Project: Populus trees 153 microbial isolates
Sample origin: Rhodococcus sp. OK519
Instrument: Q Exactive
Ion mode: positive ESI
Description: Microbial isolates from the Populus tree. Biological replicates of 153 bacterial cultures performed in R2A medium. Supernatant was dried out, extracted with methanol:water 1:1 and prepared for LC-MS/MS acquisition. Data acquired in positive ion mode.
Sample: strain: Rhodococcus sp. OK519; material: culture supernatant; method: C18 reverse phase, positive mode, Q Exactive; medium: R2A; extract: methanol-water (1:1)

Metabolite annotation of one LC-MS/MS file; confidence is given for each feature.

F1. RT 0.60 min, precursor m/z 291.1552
120.0657, 14; 144.1021, 20 <C7H14NO2+>; 199.1443, 3; 227.1393, 40 <C11H19N2O3+ (CH2O2 + H2O lost)>; 245.0930, 4; 245.1500, 100 <C11H21N2O4+ (CH2O2 lost)>; 246.1534, 7; 273.1449, 5 <C12H21N2O5+ (H2O lost)>; 291.1552, 8 <C12H23N2O6+ precursor>
Which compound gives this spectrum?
C12H23N2O6+; most likely C12H22N2O6 as [M+H]+. No structure assigned. Class: Carboxylic acids and derivatives. (p = 0.99).
Candidates for C12H22N2O6 [M+H]+, with the chance of each: CC(C)CC(NCC(=O)NC(C(=O)O)C(C)O)C(=O)O (in silico): 0.20; CCC(C)C(NCC(=O)NC(C(=O)O)C(C)O)C(=O)O (in silico): 0.04; other: 0.76

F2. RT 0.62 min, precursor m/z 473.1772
121.0649, 3; 136.0759, 37 <C8H10NO+>; 148.0606, 12 <C5H10NO4+>; 160.0760, 8 <C10H10NO+>; 178.0865, 100 <C10H12NO2+>; 179.0898, 6; 190.0712, 3; 229.1550, 6 <C11H21N2O3+>; 245.1135, 5 <C10H17N2O5+>; 276.0871, 9 <C14H14NO5+>;
289.1187, 4 <C15H17N2O4+>; 294.0976, 6 <C14H16NO6+>; 307.1293, 6 <C15H19N2O5+>; 311.1242, 29 <C14H19N2O6+>; 312.1277, 3; 335.1243, 6 <C16H19N2O6+>; 353.1349, 62 <C16H21N2O7+>; 354.1383, 8; 389.1349, 27 <C19H21N2O7+ (CH8O4 lost)>; 390.1383, 4;
419.1455, 4 <C20H23N2O8+ (3 H2O lost)>; 437.1560, 5 <C20H25N2O9+ (2 H2O lost)>
Identity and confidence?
C20H29N2O11+; most likely C20H28N2O11 as [M+H]+. No structure assigned. Class: Carboxylic acids and derivatives. (p = 0.98)

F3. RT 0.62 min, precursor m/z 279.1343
114.0551, 4 <C5H8NO2+ (piece *N1CCCC1C(=O)O)>; 116.0707, 100 <C5H10NO2+ (piece *N1CCCC1C(=O)O)>; 117.0740, 3; 136.0758, 85 <C8H10NO+ tyrosine immonium>; 137.0791, 4; 147.0442, 5 <C9H7O2+>; 262.1078, 6 <C14H16NO4+ (NH3 lost)>; 262.1289, 5; 279.1343, 28 <C14H19N2O4+ precursor>
Annotation?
Putatively tyrosyl-proline (C14H18N2O4, [M+H]+): NC(Cc1ccc(O)cc1)C(=O)N1CCCC1C(=O)O. Class: Carboxylic acids and derivatives.

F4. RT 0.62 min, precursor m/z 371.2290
110.0714, 3 <C5H8N3+>; 116.0708, 2 <C5H10NO2+>; 129.0659, 2 <C5H9N2O2+>; 129.1024, 20; 130.0865, 24 <C6H12NO2+>; 147.1130, 40 <C6H15N2O2+>; 148.1163, 1; 156.0769, 1; 175.1192, 3 <C6H15N4O2+>; 192.0328, 3;
197.1287, 17 <C10H17N2O2+>; 213.1235, 2 <C10H17N2O3+>; 215.1396, 2 <C10H19N2O3+>; 225.1237, 3 <C11H17N2O3+>; 227.1030, 1; 260.1972, 1; 270.1815, 2 <C13H24N3O3+>; 311.1604, 1; 326.2080, 2 <C16H28N3O4+ (CH3NO lost)>; 371.2292, 100 <C17H31N4O5+ precursor>
Which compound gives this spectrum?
C17H31N4O5+; most likely C17H30N4O5 as [M+H]+. No structure assigned. Class: Polypeptides. (p = 0.96).
Candidates for C17H30N4O5 [M+H]+, with the chance of each: Pyroglutamylisoleucyllysine, CCC(C)C(NC(=O)C1CCC(=O)N1)C(=O)NC(CCCCN)C(=O)O: 0.24; PyroGlu-Leu-Lys, CC(C)CC(NC(=O)C1CCC(=O)N1)C(=O)NC(CCCCN)C(=O)O: 0.18; other: 0.58

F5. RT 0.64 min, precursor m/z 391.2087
227.1394, 3; 229.1551, 16 <C11H21N2O3+>; 246.0976, 4 <C10H16NO6+>; 307.1657, 4 <C16H23N2O4+ (CH8O4 lost)>; 355.1869, 100 <C17H27N2O6+ (2 H2O lost)>; 356.1903, 12; 373.1976, 12 <C17H29N2O7+ (H2O lost)>
What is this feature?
C17H31N2O8+; most likely C17H30N2O8 as [M+H]+. No structure assigned. Class: Carboxylic acids and derivatives. (p = 0.97).
Candidates for C17H30N2O8 [M+H]+, with the chance of each: CC(C)CC(NC(=O)C1CCCN1CC(=O)C(O)C(O)C(O)CO)C(=O)O (in silico): 0.11; CCC(C)C(NC(=O)C1CCCN1CC(=O)C(O)C(O)C(O)CO)C(=O)O (in silico): 0.03; other: 0.86

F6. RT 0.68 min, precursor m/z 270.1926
178.0170, 1; 182.1654, 1; 183.1130, 1; 183.1494, 4 <C10H19N2O+ (C2H5N3O lost)>; 210.1602, 1; 211.1443, 39 <C11H19N2O2+ (CH5N3 lost)>; 212.1479, 2; 225.1235, 1; 228.9788, 2; 229.1549, 7;
253.1661, 13 <C12H21N4O2+ (NH3 lost)>; 270.1927, 100 <C12H24N5O2+ precursor>
What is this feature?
C12H24N5O2+; most likely C12H23N5O2 as [M+H]+. No structure assigned. Class: Carboxylic acids and derivatives. (p = 0.98).
Candidates for C12H23N5O2 [M+H]+, with the chance of each: cyclo(L-Leu-Arg), CC(C)CC1NC(=O)C(CCCNC(=N)N)NC1=O: 0.42; CCC(C)C1NC(=O)C(CCCNC(=N)N)NC1=O (in silico): 0.04; other: 0.54

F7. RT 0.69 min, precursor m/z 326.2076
110.0714, 3; 116.0708, 10 <C5H10NO2+>; 126.0552, 3; 129.1024, 3; 183.1494, 39 <C10H19N2O+>; 211.1444, 39 <C11H19N2O2+>; 213.1236, 100 <C10H17N2O3+>; 214.1271, 6; 244.9517, 5; 262.1554, 32 <C14H20N3O2+ (C2H8O2 lost)>;
263.1591, 3; 326.2077, 8 <C16H28N3O4+ precursor>
What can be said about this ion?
C16H28N3O4+; most likely C16H27N3O4 as [M+H]+. No structure assigned. Class: Polypeptides. (p = 0.97).
Candidates for C16H27N3O4 [M+H]+, with the chance of each: Ile-Pro-Pro, CCC(C)C(N)C(=O)N1CCCC1C(=O)N1CCCC1C(=O)O: 0.47; Leu-Pro-Pro, CC(C)CC(N)C(=O)N1CCCC1C(=O)N1CCCC1C(=O)O: 0.32; other: 0.21

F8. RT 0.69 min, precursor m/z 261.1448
102.0550, 5 <C4H8NO2+>; 129.0658, 6 <C5H9N2O2+>; 132.1019, 58 <C6H14NO2+>; 141.0658, 6 <C6H9N2O2+>; 148.0604, 5 <C5H10NO4+>; 197.1284, 100 <C10H17N2O2+ (CH2O2 + H2O lost)>; 198.1319, 5; 225.1234, 9 <C11H17N2O3+ (2 H2O lost)>; 243.1340, 65 <C11H19N2O4+ (H2O lost)>; 244.1376, 3;
261.1445, 4 <C11H21N2O5+ precursor>
Identity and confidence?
The ion is C11H21N2O5+. Class: Carboxylic acids and derivatives. (p = 1.00)

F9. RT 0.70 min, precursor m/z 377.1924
114.0915, 19 <C6H12NO+>; 116.0707, 26 <C5H10NO2+>; 148.0605, 5 <C5H10NO4+>; 201.1235, 13 <C9H17N2O3+>; 215.1394, 21 <C10H19N2O3+>; 216.1234, 15 <C10H18NO4+>; 257.1499, 41 <C12H21N2O4+>; 263.1063, 4; 293.1498, 70 <C15H21N2O4+ (CH8O4 lost)>; 294.1536, 6;
323.1606, 7 <C16H23N2O5+ (3 H2O lost)>; 341.1711, 100 <C16H25N2O6+ (2 H2O lost)>; 342.1746, 10; 359.1813, 14 <C16H27N2O7+ (H2O lost)>; 377.1923, 5 <C16H29N2O8+ precursor>
Best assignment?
C16H29N2O8+; most likely C16H28N2O8 as [M+H]+. No structure assigned. (p = 0.94)

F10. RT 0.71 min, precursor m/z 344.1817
102.0550, 5 <C4H8NO2+>; 148.0606, 5 <C5H10NO4+>; 169.1337, 12 <C9H17N2O+>; 183.1130, 9 <C9H15N2O2+>; 197.0923, 12 <C9H13N2O3+>; 197.1286, 5 <C10H17N2O2+>; 199.1078, 92 <C9H15N2O3+>; 200.1114, 5; 227.1029, 100 <C10H15N2O4+>; 228.1065, 6;
229.1185, 48 <C10H17N2O4+>; 231.0977, 7 <C9H15N2O5+>; 245.1135, 7 <C10H17N2O5+ (C5H9NO lost)>; 247.1291, 12 <C10H19N2O5+ (C5H7NO lost)>; 326.1712, 5 <C15H24N3O5+ (H2O lost)>; 344.1818, 32 <C15H26N3O6+ precursor>
Annotation?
C15H26N3O6+; most likely C15H25N3O6 as [M+H]+. No structure assigned. Class: Carboxylic acids and derivatives. (p = 1.00).
Candidates for C15H25N3O6 [M+H]+, with the chance of each: Pro-Glu-Val, CC(C)C(NC(=O)C(CCC(=O)O)NC(=O)C1CCCN1)C(=O)O: 0.43; other: 0.57

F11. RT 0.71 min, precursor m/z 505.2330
129.1022, 7; 148.0606, 9 <C5H10NO4+>; 153.1024, 7 <C8H13N2O+>; 181.0973, 41 <C9H13N2O2+>; 183.1493, 10 <C10H19N2O+>; 193.1337, 7 <C11H17N2O+>; 209.1285, 5 <C11H17N2O2+>; 211.1444, 12 <C11H19N2O2+>; 217.1008, 18; 220.1449, 9 <C12H18N3O+>;
221.1288, 46 <C12H17N2O2+>; 228.0693, 10 <C10H14NO3S+>; 245.0958, 57; 249.1237, 24 <C13H17N2O3+>; 261.1448, 35 <C11H21N2O5+>; 266.1502, 17 <C13H20N3O3+>; 266.1868, 5 <C14H24N3O2+>; 276.1708, 13 <C15H22N3O2+>; 294.1815, 38 <C15H24N3O3+>; 322.1768, 6 <C16H24N3O4+>;
340.1692, 11 <C16H26N3O3S+>; 350.1715, 47 <C17H24N3O5+>; 358.1799, 69 <C16H28N3O4S+>; 358.1985, 24 <C16H28N3O6+>; 359.1827, 7; 368.1821, 6 <C17H26N3O6+>; 396.1772, 8 <C18H26N3O7+>; 422.1926, 18 <C20H28N3O7+ (CH9NOS lost)>; 423.2241, 14 <C20H31N4O6+ (CH6O2S lost)>; 441.2349, 100 <C20H33N4O7+ (CH4OS lost)>;
442.2383, 13; 452.2036, 6; 470.2156, 21; 487.2226, 32 <C21H35N4O7S+ (H2O lost)>; 488.2275, 4; 505.2332, 54 <C21H37N4O8S+ precursor>
What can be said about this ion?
C21H37N4O8S+; most likely C21H36N4O8S as [M+H]+. No structure assigned. Class: Polypeptides. (p = 0.97)

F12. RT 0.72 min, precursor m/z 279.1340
114.0551, 4 <C5H8NO2+>; 116.0707, 100 <C5H10NO2+>; 117.0740, 4; 132.0656, 5 <C5H10NO3+>; 136.0758, 86 <C8H10NO+>; 137.0791, 4; 147.0441, 5 <C9H7O2+>; 182.0813, 5 <C9H12NO3+ (C5H7NO lost)>; 216.1234, 4; 233.1289, 5 <C13H17N2O2+ (CH2O2 lost)>;
244.1182, 5; 262.1075, 6 <C14H16NO4+ (NH3 lost)>; 262.1287, 9; 279.1342, 66 <C14H19N2O4+ precursor>
What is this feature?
The ion is C14H19N2O4+. Class: Carboxylic acids and derivatives. (p = 1.00)

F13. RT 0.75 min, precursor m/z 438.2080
102.0551, 7 <C4H8NO2+>; 110.0714, 19 <C5H8N3+>; 120.0810, 5; 128.0820, 8 <C5H10N3O+>; 132.1020, 11 <C6H14NO2+>; 136.0759, 5 <C8H10NO+>; 156.0770, 7 <C6H10N3O2+>; 173.1287, 88 <C8H17N2O2+>; 189.1236, 15 <C8H17N2O3+>; 197.1287, 37 <C10H17N2O2+>;
201.1235, 66 <C9H17N2O3+>; 202.1268, 5; 209.1035, 9; 211.1082, 6 <C10H15N2O3+>; 215.1394, 100 <C10H19N2O3+>; 216.1429, 6; 225.1237, 35 <C11H17N2O3+>; 227.1142, 33; 229.1550, 6 <C11H21N2O3+>; 235.1192, 6;
243.1343, 31 <C11H19N2O4+>; 251.1394, 15; 257.1289, 6 <C15H17N2O2+>; 258.1340, 7 <C12H20NO5+>; 276.1571, 10; 279.1343, 12 <C14H19N2O4+>; 281.1499, 11 <C14H21N2O4+>; 288.1710, 6 <C16H22N3O2+>; 299.1605, 27 <C14H23N2O5+>; 307.1291, 16 <C15H19N2O5+>;
318.1671, 7 <C13H24N3O6+>; 324.1675, 7; 354.1656, 11 <C16H24N3O6+ (CH8O4 lost)>; 354.1824, 14; 375.1767, 5 <C16H27N2O8+ (CH5NO2 lost)>; 421.1831, 7 <C17H29N2O10+ (NH3 lost)>
Annotation?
C17H32N3O10+; most likely C17H31N3O10 as [M+H]+. No structure assigned. (p = 0.92)

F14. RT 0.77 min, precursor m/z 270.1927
182.1653, 1; 183.1493, 4 <C10H19N2O+ (C2H5N3O lost)>; 210.1602, 2 <C11H20N3O+ (CH4N2O lost)>; 211.1442, 40 <C11H19N2O2+ (CH5N3 lost)>; 212.1477, 2; 229.1549, 4; 253.1660, 15 <C12H21N4O2+ (NH3 lost)>; 270.1926, 100 <C12H24N5O2+ precursor>
Identity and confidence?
C12H24N5O2+; most likely C12H23N5O2 as [M+H]+. No structure assigned. (p = 0.99).
Candidates for C12H23N5O2 [M+H]+, with the chance of each: cyclo(L-Leu-Arg), CC(C)CC1NC(=O)C(CCCNC(=N)N)NC1=O: 0.42; CCC(C)C1NC(=O)C(CCCNC(=N)N)NC1=O (in silico): 0.04; other: 0.54

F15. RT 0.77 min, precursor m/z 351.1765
112.0759, 3; 128.1071, 9 <C7H14NO+>; 132.1020, 44 <C6H14NO2+>; 142.0864, 5 <C7H12NO2+>; 143.1181, 48 <C7H15N2O+>; 167.1181, 13 <C9H15N2O+>; 171.1130, 6 <C8H15N2O2+>; 185.1286, 57 <C9H17N2O2+>; 186.1321, 4; 189.1235, 58 <C8H17N2O3+>;
208.0970, 6 <C11H14NO3+>; 213.1236, 9 <C10H17N2O3+>; 221.1288, 14 <C12H17N2O2+>; 231.1342, 100 <C10H19N2O4+>; 232.1379, 6; 267.1342, 67 <C13H19N2O4+ (CH8O4 lost)>; 268.1378, 5; 269.1501, 4 <C13H21N2O4+ (CH6O4 lost)>; 297.1448, 7 <C14H21N2O5+ (3 H2O lost)>; 315.1554, 8 <C14H23N2O6+ (2 H2O lost)>;
321.1445, 4
What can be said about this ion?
C14H27N2O8+; most likely C14H26N2O8 as [M+H]+. No structure assigned. (p = 0.96)

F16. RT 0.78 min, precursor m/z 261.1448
102.0551, 10 <C4H8NO2+>; 120.0657, 4; 129.0660, 8 <C5H9N2O2+>; 130.0500, 8 <C5H8NO3+>; 132.1021, 53 <C6H14NO2+>; 141.0660, 4 <C6H9N2O2+>; 148.0606, 58 <C5H10NO4+>; 197.1286, 100 <C10H17N2O2+ (CH2O2 + H2O lost)>; 198.1322, 5; 215.1393, 6 <C10H19N2O3+ (CH2O2 lost)>;
225.1237, 8 <C11H17N2O3+ (2 H2O lost)>; 243.1343, 58 <C11H19N2O4+ (H2O lost)>; 244.1187, 5 <C11H18NO5+ (NH3 lost)>; 244.1378, 4; 261.1449, 38 <C11H21N2O5+ precursor>
Best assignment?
The ion is C11H21N2O5+. (p = 1.00)

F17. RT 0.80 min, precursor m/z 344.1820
102.0551, 6 <C4H8NO2+>; 116.0707, 4 <C5H10NO2+>; 127.0867, 4 <C6H11N2O+>; 148.0605, 7 <C5H10NO4+>; 155.0816, 5 <C7H11N2O2+>; 169.1337, 26 <C9H17N2O+>; 183.1131, 10 <C9H15N2O2+>; 183.1494, 4 <C10H19N2O+>; 197.0923, 15 <C9H13N2O3+>; 197.1286, 14 <C10H17N2O2+>;
199.1079, 89 <C9H15N2O3+>; 200.1113, 5; 211.1081, 4 <C10H15N2O3+>; 211.1443, 3; 227.1029, 100 <C10H15N2O4+>; 228.1066, 6; 229.1186, 46 <C10H17N2O4+>; 230.1228, 3; 231.0978, 26 <C9H15N2O5+>; 245.1134, 6 <C10H17N2O5+ (C5H9NO lost)>;
247.1291, 15 <C10H19N2O5+ (C5H7NO lost)>; 326.1710, 6 <C15H24N3O5+ (H2O lost)>; 344.1817, 38 <C15H26N3O6+ precursor>
Annotation?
C15H26N3O6+; most likely C15H25N3O6 as [M+H]+. No structure assigned. Class: Carboxylic acids and derivatives. (p = 1.00).
Candidates for C15H25N3O6 [M+H]+, with the chance of each: Pro-Glu-Val, CC(C)C(NC(=O)C(CCC(=O)O)NC(=O)C1CCCN1)C(=O)O: 0.43; other: 0.57

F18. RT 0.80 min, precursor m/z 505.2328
148.0605, 11 <C5H10NO4+>; 153.1024, 10 <C8H13N2O+>; 181.0973, 38 <C9H13N2O2+>; 183.1494, 9 <C10H19N2O+>; 187.1078, 6 <C8H15N2O3+>; 211.1444, 15 <C11H19N2O2+>; 215.1396, 5 <C10H19N2O3+>; 217.1009, 16; 220.1448, 9 <C12H18N3O+>; 221.1287, 43 <C12H17N2O2+>;
228.0694, 5 <C10H14NO3S+>; 229.1549, 8 <C11H21N2O3+>; 245.0957, 55; 249.1236, 23 <C13H17N2O3+>; 261.1449, 32 <C11H21N2O5+>; 266.1503, 17 <C13H20N3O3+>; 276.1707, 13 <C15H22N3O2+>; 294.1816, 41 <C15H24N3O3+>; 340.1694, 10 <C16H26N3O3S+>; 350.1715, 40 <C17H24N3O5+>;
358.1796, 71 <C16H28N3O4S+>; 358.1982, 23 <C16H28N3O6+>; 359.1829, 7; 368.1820, 7 <C17H26N3O6+>; 384.1743, 7; 396.1774, 6 <C18H26N3O7+>; 421.2098, 5 <C20H29N4O6+ (CH8O2S lost)>; 422.1920, 17 <C20H28N3O7+ (CH9NOS lost)>; 423.2244, 15 <C20H31N4O6+ (CH6O2S lost)>; 434.1935, 6;
441.2350, 100 <C20H33N4O7+ (CH4OS lost)>; 442.2384, 14; 470.2157, 22; 487.2227, 37 <C21H35N4O7S+ (H2O lost)>; 488.2308, 6; 505.2335, 57 <C21H37N4O8S+ precursor>
What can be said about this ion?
C21H37N4O8S+; most likely C21H36N4O8S as [M+H]+. No structure assigned. Class: Polypeptides. (p = 0.97)
